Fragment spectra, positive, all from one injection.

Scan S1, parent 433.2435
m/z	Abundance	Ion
227.1283	999	C12H19O4+
415.2337	600
245.1390	505
189.1127	216	C9H17O4+
397.2229	208
125.0950	201	C8H13O+
97.1010	161	C7H13+
171.1016	125	C9H15O3+
416.2378	123
83.0848	106	C6H11+
228.1308	100
398.2284	51
246.1430	50
79.0539	49	C6H7+
Call: Best ion formula, uncertain: C21H37O9+. Retention 3.7 min.

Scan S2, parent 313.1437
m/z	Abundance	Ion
149.0597	999	C9H9O2+
277.1229	410
211.0752	355	C14H11O2+
165.0698	201	C13H9+
105.0325	193	C7H5O+
311.1987	183
237.0922	173
249.0911	142	C17H13O2+ (loss of C2H8O2)
259.1140	138
219.0798	125	C16H11O+ (loss of C3H10O3)
295.1325	125	C19H19O3+ (loss of H2O)
178.0769	122	C14H10+•
183.0807	112	C13H11O+
189.0704	103
Call: Ion formula C19H21O4+; adduct and structure open. Confidence 0.99. Retention 2.9 min.

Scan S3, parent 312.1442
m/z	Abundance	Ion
294.1335	999	C15H20NO5+ (loss of H2O)
276.1225	544	C15H18NO4+ (loss of 2 H2O)
248.1273	441	C14H18NO3+ (loss of CH2O2 + H2O)
120.0803	291	C8H10N+
149.0590	258	C9H9O2+
132.0812	248	C9H10N+
145.0733	201
105.0331	188	C7H5O+
295.1380	162
87.0309	142
130.0638	126
277.1272	111
103.0522	91
91.0536	86	C7H7+
Call: C15H22NO6+; most likely C15H21NO6 as [M+H]+. No structure assigned. Confidence 0.98. Retention 2.6 min.
Possible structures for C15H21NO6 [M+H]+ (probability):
CC1OC(O)(CNC(Cc2ccccc2)C(=O)O)C(O)C1O (in silico) 0.13
not listed 0.87

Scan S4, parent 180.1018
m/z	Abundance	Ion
180.1019	999	precursor
134.0964	488	C9H12N+ (loss of CH2O2)
162.0915	287	C10H12NO+ (loss of H2O)
120.0800	94	C8H10N+ (loss of C2H4O2)
121.0865	79
106.0652	40	C7H8N+ (loss of C3H6O2)
99.0437	31	C5H7O2+ (loss of C5H7N)
117.0696	28	C9H9+ (loss of CH5NO2)
93.0689	25	C7H9+ (loss of C3H5NO2)
118.0646	24	C8H8N+ (loss of C2H6O2)
Call: C10H14NO2+; most likely C10H13NO2 as [M+H]+. No structure assigned. Confidence 0.84. Retention 3.2 min.

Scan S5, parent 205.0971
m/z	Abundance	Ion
188.0708	999	C11H10NO2+ (loss of NH3)
146.0594	272	C9H8NO+ (loss of C2H5NO)
118.0645	114	C8H8N+ (loss of C3H5NO2)
189.0735	95
159.0920	65	C10H11N2+ (loss of CH2O2)
144.0801	65	C10H10N+ (loss of CH3NO2)
143.0721	47
205.0976	40	precursor
Call: Putatively Tryptophan (C11H12N2O2, [M+H]+): NC(Cc1c[nH]c2ccccc12)C(=O)O Could also be O=C(O)CNCc1c[nH]c2ccccc12. Compound class: Organoheterocyclic compounds > Indoles and derivatives. Retention 2.5 min.

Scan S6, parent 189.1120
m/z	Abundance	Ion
125.0958	999	C8H13O+ (loss of CH2O2 + H2O)
189.1122	848	precursor
171.1019	491	C9H15O3+ (loss of H2O)
97.1007	390	C7H13+ (loss of C2H4O4)
83.0851	141	C6H11+
143.1064	84	C8H15O2+ (loss of CH2O2)
107.0859	76	C8H11+ (loss of CH6O4)
126.0999	67
153.0916	66	C9H13O2+ (loss of 2 H2O)
135.0807	65	C9H11O+ (loss of 3 H2O)
Call: Putatively Azelaic acid (C9H16O4, [M+H]+): O=C(O)CCCCCCCC(=O)O In shorthand, FA 9:1;O2. Belongs to Lipids and lipid-like molecules / Fatty Acyls. Retention 3.0 min.

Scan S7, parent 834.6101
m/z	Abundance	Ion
355.2634	999	C24H35O2+
373.2741	529	C24H37O3+
426.3224	432
431.2777	348	C26H39O5+
356.2656	177
427.3256	121
817.5817	117	C48H81O10+ (loss of NH3)
391.2807	64
374.2791	59
245.1531	59	C16H21O2+
337.2525	50	C24H33O+
432.2794	49
632.4103	47
199.1456	45
Call: Ion formula C48H84NO10+; adduct and structure open. Class: Steroids and steroid derivatives. Confidence 0.97. Retention 4.0 min.

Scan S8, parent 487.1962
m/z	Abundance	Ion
325.1423	999	C20H21O4+
326.1461	282
146.0345	164
163.0376	157
133.0639	152	C9H9O+
107.0480	139	C7H7O+
89.0606	135
177.0554	102
484.3540	96
145.0679	94
153.0543	89	C8H9O3+
81.0689	85	C6H9+
131.0489	81	C9H7O+
159.0500	75
Call: Ion formula C26H31O9+; adduct and structure open. Confidence 0.90. Retention 3.4 min.

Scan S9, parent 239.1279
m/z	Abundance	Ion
163.0756	999	C10H11O2+ (loss of C3H8O2)
105.0331	967	C7H5O+
164.0790	119
106.0370	84
77.0378	81	C6H5+
117.0917	47	C6H13O2+
Call: C13H19O4+; most likely C13H18O4 as [M+H]+. No structure assigned. Class: Benzene and substituted derivatives. Confidence 0.96. Retention 3.6 min.

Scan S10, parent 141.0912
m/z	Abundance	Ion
95.0844	999	C7H11+ (loss of CH2O2)
123.0806	924	C8H11O+ (loss of H2O)
141.0903	690	precursor
81.0705	223	C6H9+ (loss of C2H4O2)
123.1172	181
100.0387	142
93.0680	139
85.0243	136
83.0231	125
113.0957	120	C7H13O+ (loss of CO)
127.0525	120
137.0447	109
115.0536	106
120.0263	106
Call: Ion formula C8H13O2+; adduct and structure open. Confidence 0.98. Retention 3.4 min.

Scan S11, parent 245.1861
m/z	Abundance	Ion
86.0958	999	C5H12N+
132.0301	227
227.1765	225
86.0224	111
245.1853	87	precursor
132.1030	75
87.0977	67
Call: C12H25N2O3+; most likely C12H24N2O3 as [M+H]+. No structure assigned. Class: Carboxylic acids and derivatives. Confidence 0.98. Retention 2.7 min.
Possible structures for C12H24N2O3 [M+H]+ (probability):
Leucylleucine, CC(C)CC(N)C(=O)NC(CC(C)C)C(=O)O 0.26
H-Leu-Ile-OH, CCC(C)C(NC(=O)C(N)CC(C)C)C(=O)O 0.11
H-Ile-Leu-OH, CCC(C)C(N)C(=O)NC(CC(C)C)C(=O)O 0.04
not listed 0.59

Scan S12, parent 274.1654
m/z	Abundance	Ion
160.0601	999	C6H10NO4+
114.0542	539	C5H8NO2+
142.0499	509	C6H8NO3+
274.1682	231
161.0621	115
86.0591	101	C4H8NO+
215.1286	96
112.0767	81
87.0437	72	C4H7O2+
228.1610	56
143.0540	53
228.1913	41
Call: C13H24NO5+; most likely C13H23NO5 as [M+H]+. No structure assigned. Class: Carboxylic acids and derivatives. Confidence 0.97. Retention 2.8 min.
Possible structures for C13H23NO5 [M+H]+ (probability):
CCCCCC(=O)CC(NCCCC(=O)O)C(=O)O (in silico) 0.21
not listed 0.79

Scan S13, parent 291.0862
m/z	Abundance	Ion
139.0387	999	C7H7O3+
123.0439	645	C7H7O2+
147.0444	176	C9H7O2+
144.0808	175
165.0555	165
207.0671	148
291.0863	74	precursor
161.0612	63
124.0486	58
140.0424	57
119.0501	52
249.0748	46	C13H13O5+ (loss of C2H2O)
143.0492	42	C10H7O+
Call: Neutral formula C15H14O6 ([M+H]+); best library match epicatechin, SMILES Oc1cc(O)c2c(c1)OC(c1ccc(O)c(O)c1)C(O)C2. The isomer 3`,4,4`,5,7-Pentahydroxyflavan (Oc1cc(O)c2c(c1)OC(c1ccc(O)c(O)c1)CC2O) fits about as well. Class: Flavonoids. Retention 2.7 min.

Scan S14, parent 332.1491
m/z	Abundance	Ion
149.0593	999	C9H9O2+
321.1235	159
105.0333	78	C7H5O+
219.0567	68
237.0644	62
150.0665	61
275.1172	60
144.9760	55
204.1332	55
121.1007	51	C9H13+
201.1781	50
183.0345	48
106.0348	47
126.9650	47
Call: Ion formula C18H22NO5+; adduct and structure open. Confidence 0.96. Retention 4.2 min.

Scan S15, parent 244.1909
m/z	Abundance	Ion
198.1849	999	C12H24NO+ (loss of CH2O2)
199.1889	142
244.1879	125	precursor
95.0855	102	C7H11+
93.0713	71
130.1231	71	C7H16NO+
86.0966	63	C5H12N+
180.1728	60
225.1512	55
227.0600	54
81.0706	53	C6H9+
114.1279	53	C7H16N+
121.1036	48
183.1066	47
Call: Ion formula C13H26NO3+; adduct and structure open. Class: Carboxylic acids and derivatives. Confidence 1.00. Retention 3.0 min.

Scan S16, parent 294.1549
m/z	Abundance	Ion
276.1445	999	C12H22NO6+ (loss of H2O)
258.1322	303	C12H20NO5+ (loss of 2 H2O)
230.1382	229	C11H20NO4+ (loss of CH2O2 + H2O)
86.0947	183
277.1536	179
161.0686	165
248.1425	158
249.1560	150
294.1559	143	precursor
179.0040	132
88.0407	123
120.0811	117	C8H10N+
132.0996	105
212.1287	89
Call: Ion formula C12H24NO7+; adduct and structure open. Confidence 0.98. Retention 1.1 min.

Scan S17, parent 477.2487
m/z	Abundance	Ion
163.0751	999	C10H11O2+
105.0327	352	C7H5O+
117.0910	197	C6H13O2+
239.1283	186
164.0781	97
Call: Ion formula C26H37O8+; adduct and structure open. Class: Benzene and substituted derivatives. Confidence 0.99. Retention 3.6 min.
Possible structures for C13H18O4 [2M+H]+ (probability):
1-(2-hydroxypropoxy)propan-2-yl benzoate, CC(O)COCC(C)OC(=O)c1ccccc1 0.30
3-(3-hydroxypropoxy)propyl benzoate, O=C(OCCCOCCCO)c1ccccc1 0.12
1-(1-hydroxypropan-2-yloxy)propan-2-yl benzoate, CC(CO)OCC(C)OC(=O)c1ccccc1 0.08
2-(2-hydroxypropoxy)propyl benzoate, CC(O)COC(C)COC(=O)c1ccccc1 0.07
not listed 0.43

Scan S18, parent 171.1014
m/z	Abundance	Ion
97.1010	999	C7H13+ (loss of C2H2O3)
125.0960	752	C8H13O+ (loss of CH2O2)
83.0849	497	C6H11+ (loss of C3H4O3)
107.0858	189	C8H11+ (loss of CH2O2 + H2O)
81.0685	108
126.0987	79
79.0533	75	C6H7+ (loss of C3H8O3)
98.1044	68
83.0488	62	C5H7O+ (loss of C4H8O2)
93.0705	46	C7H9+ (loss of C2H6O3)
135.0814	42
171.1005	41	precursor
Call: Ion formula C9H15O3+; adduct and structure open. Confidence 1.00. Retention 3.0 min.

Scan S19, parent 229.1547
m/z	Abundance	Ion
116.0706	999	C5H10NO2+
86.0955	650	C5H12N+
229.1566	260	precursor
149.0579	110
116.0491	62	C8H6N+
117.0731	54
211.1018	53
158.1179	46	C8H16NO2+ (loss of C3H5NO)
219.1455	46
97.0296	42
212.1653	42
182.1546	41
Call: C11H21N2O3+; most likely C11H20N2O3 as [M+H]+. No structure assigned. Class: Carboxylic acids and derivatives. Confidence 0.98. Retention 2.6 min.
Possible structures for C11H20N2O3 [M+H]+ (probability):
H-Ile-Pro-OH, CCC(C)C(N)C(=O)N1CCCC1C(=O)O 0.14
Leucylproline, CC(C)CC(N)C(=O)N1CCCC1C(=O)O 0.11
not listed 0.75

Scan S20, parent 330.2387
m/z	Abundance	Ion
171.1491	999	C9H19N2O+
199.1443	527	C10H19N2O2+
149.0594	373	C9H9O2+
86.0960	272	C5H12N+
173.1277	254	C8H17N2O2+
107.0491	242	C7H7O+
231.1704	168	C11H23N2O3+ (loss of C5H9NO)
149.0953	160	C10H13O+
185.1649	142	C10H21N2O+
172.1525	127
328.2291	113
201.1247	83
200.1460	81
213.1624	67
Call: C16H32N3O4+; most likely C16H31N3O4 as [M+H]+. No structure assigned. Confidence 0.95. Retention 2.8 min.
Possible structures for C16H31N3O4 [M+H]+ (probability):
Val-Val-Ile, CCC(C)C(NC(=O)C(NC(=O)C(N)C(C)C)C(C)C)C(=O)O 0.06
Val-Val-Leu, CC(C)CC(NC(=O)C(NC(=O)C(N)C(C)C)C(C)C)C(=O)O 0.05
not listed 0.89

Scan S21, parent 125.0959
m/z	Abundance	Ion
125.0955	999	precursor
107.0847	360	C8H11+ (loss of H2O)
84.9597	251
97.1010	239	C7H13+ (loss of CO)
83.0512	147
81.0694	83	C6H9+ (loss of C2H4O)
80.0588	78
79.0542	76	C6H7+ (loss of C2H6O)
95.0822	76
98.0612	73
85.0635	48
110.0294	47
Call: Ion formula C8H13O+; adduct and structure open. Confidence 0.98. Retention 2.9 min.

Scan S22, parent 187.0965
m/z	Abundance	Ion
123.0799	999	C8H11O+ (loss of CH2O2 + H2O)
81.0695	379	C6H9+
141.0904	350	C8H13O2+ (loss of CH2O2)
140.1080	319
95.0847	266	C7H11+ (loss of C2H4O4)
153.0968	256
84.9577	201
115.0750	201	C6H11O2+ (loss of C3H4O2)
169.0857	182	C9H13O3+ (loss of H2O)
95.0617	163
151.0782	146
107.0861	137	C8H11+ (loss of CH4O4)
142.1259	137
170.0908	127
Call: Ion formula C9H15O4+; adduct and structure open. Confidence 1.00. Retention 2.8 min.

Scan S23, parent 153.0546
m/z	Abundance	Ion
153.0544	999	precursor
93.0326	626	C6H5O+ (loss of C2H4O2)
125.0596	600	C7H9O2+ (loss of CO)
110.0359	90	C6H6O2+•
111.0441	73	C6H7O2+ (loss of C2H2O)
138.0456	52
93.0094	36
93.0689	35
99.0299	35
143.0680	29
111.0779	29
95.0518	28
141.0477	27
83.0850	26
Call: Ion formula C8H9O3+; adduct and structure open. Possibly formed in the source. Confidence 0.95. Retention 2.9 min.

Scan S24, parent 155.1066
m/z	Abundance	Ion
109.1006	999	C8H13+ (loss of CH2O2)
137.0957	250	C9H13O+ (loss of H2O)
155.1065	165	precursor
95.0848	65	C7H11+ (loss of C2H4O2)
95.0487	56	C6H7O+ (loss of C3H8O)
81.0330	51	C5H5O+ (loss of C4H10O)
99.0433	48	C5H7O2+ (loss of C4H8)
110.1037	48
Call: Ion formula C9H15O2+; adduct and structure open. Confidence 1.00. Retention 3.8 min.

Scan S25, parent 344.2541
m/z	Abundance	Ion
86.0965	999	C5H12N+
185.1646	952	C10H21N2O+
213.1598	501	C11H21N2O2+
181.0498	340	C9H9O4+
163.0737	311	C8H9N3O+•
105.0328	172	C7H5O+
183.1506	119
186.1677	113
231.1692	107	C11H23N2O3+
199.1818	85
245.1857	67	C12H25N2O3+ (loss of C5H9NO)
211.1467	64	C16H19+
99.0425	56
342.2295	55
Call: C17H34N3O4+; most likely C17H33N3O4 as [M+H]+. No structure assigned. Class: Polypeptides. Confidence 0.96. Retention 2.8 min.

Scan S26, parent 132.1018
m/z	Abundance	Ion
86.0957	999	C5H12N+ (loss of CH2O2)
132.1010	455	precursor
110.0073	77
86.0685	72
102.0349	72
91.0517	61
92.8959	49
Call: C6H14NO2+; most likely C6H13NO2 as [M+H]+. No structure assigned. Class: Carboxylic acids and derivatives. Confidence 0.98. Retention 3.3 min.
Possible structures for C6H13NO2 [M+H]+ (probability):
Leucine, CC(C)CC(N)C(=O)O 0.47
not listed 0.53

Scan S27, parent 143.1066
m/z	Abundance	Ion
143.1066	999	precursor
125.0958	806	C8H13O+ (loss of H2O)
85.0647	342	C5H9O+ (loss of C3H6O)
107.0854	338	C8H11+ (loss of 2 H2O)
97.1009	262	C7H13+ (loss of CH2O2)
83.0856	76	C6H11+ (loss of C2H4O2)
126.0986	51
83.0484	50	C5H7O+ (loss of C3H8O)
Call: Ion formula C8H15O2+; adduct and structure open. Confidence 1.00. Retention 2.6 min.

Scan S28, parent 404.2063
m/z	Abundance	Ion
105.0693	999	C8H9+
121.0652	450	C8H9O+
147.0654	125	C6H11O4+
106.0725	117
93.0695	103	C7H9+
383.1819	75
129.0567	67
267.1293	54
387.1870	44
85.0282	40	C4H5O2+
Call: C22H30NO6+; most likely C22H26O6 as [M+NH4]+. No structure assigned. Confidence 0.92. Retention 4.1 min.
Possible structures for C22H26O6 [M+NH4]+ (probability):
Cc1ccc(C2OC3COC(c4ccc(C)cc4)OC3C(C(O)CO)O2)cc1 0.47
Cc1ccc(C2OCC(C(O)C(O)C3COC(c4ccc(C)cc4)O3)O2)cc1 0.09
Cc1ccccc1C1OC2COC(c3ccccc3C)OC2C(C(O)CO)O1 0.04
Cc1ccc(C2OCC(C3OC(c4ccc(C)cc4)OC3C(O)CO)O2)cc1 0.03
not listed 0.37

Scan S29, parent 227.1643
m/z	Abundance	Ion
109.1010	999	C8H13+
209.1538	887	C13H21O2+ (loss of H2O)
151.1119	875	C10H15O+ (loss of C3H8O2)
127.1106	676	C8H15O+
123.0793	422	C8H11O+
149.1326	302	C11H17+ (loss of C2H6O3)
127.0755	294	C7H11O2+
191.1423	267	C13H19O+ (loss of 2 H2O)
227.1659	245	precursor
99.0435	214	C5H7O2+
99.0817	178
107.0842	163
110.1050	158
169.1218	154	C10H17O2+ (loss of C3H6O)
Call: Ion formula C13H23O3+; adduct and structure open. Confidence 1.00. Retention 2.9 min.

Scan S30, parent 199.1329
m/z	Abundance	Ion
125.0959	999	C8H13O+ (loss of C3H6O2)
97.1011	848	C7H13+
83.0855	557	C6H11+
135.0792	321	C9H11O+ (loss of C2H8O2)
153.0890	202
107.0860	182	C8H11+ (loss of C3H8O3)
79.0564	146
95.0856	146	C7H11+
171.1370	134	C10H19O2+ (loss of CO)
81.0674	130
121.1015	130	C9H13+ (loss of C2H6O3)
126.0986	118
170.0636	115
94.0743	96
Call: Ion formula C11H19O3+; adduct and structure open. Confidence 1.00. Retention 3.7 min.
Possible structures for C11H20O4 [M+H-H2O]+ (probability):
azelaic acid monoethyl ester, CCOC(=O)CCCCCCCC(=O)O 0.30
not listed 0.70

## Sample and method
Source: Homo sapiens
Acquired on: maXis
Study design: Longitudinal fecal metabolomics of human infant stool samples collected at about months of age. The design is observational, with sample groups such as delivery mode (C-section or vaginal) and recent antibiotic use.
Run details: clinical group: born by C-section; extract: 90% EtOH; material: stool; treatment: antibiotic use within <1 month
Dataset: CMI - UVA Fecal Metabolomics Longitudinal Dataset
